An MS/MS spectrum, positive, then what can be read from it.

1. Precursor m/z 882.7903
(71.0863 32) = C5H11+,(74.0607 5),(76.0764 47),(85.1018 27) = C6H13+,(293.2257 6) = C22H29+,(311.2367 11) = C22H31O+,(313.2736 8) = C19H37O3+,(339.2906 5),(537.5244 100) = C35H69O3+,(599.5031 22) = C39H67O4+,(600.5067 6),(609.5242 33) = C41H69O3+,(623.5029 11),(625.5194 21) = C41H69O4+
Best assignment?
Ion formula C57H104NO5+; adduct and structure open. Class: Glycerolipids. tR 23.2 min.

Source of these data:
Source: Mus musculus
Instrument: Q Exactive
Sample metadata: genotype: wild type; material: whole brain; extract: chloroform lipid extract, 3x diluted
Study: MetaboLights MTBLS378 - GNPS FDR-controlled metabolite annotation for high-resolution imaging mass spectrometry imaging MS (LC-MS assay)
Keywords: GNPS Metabolomics MetaboLights
Accession: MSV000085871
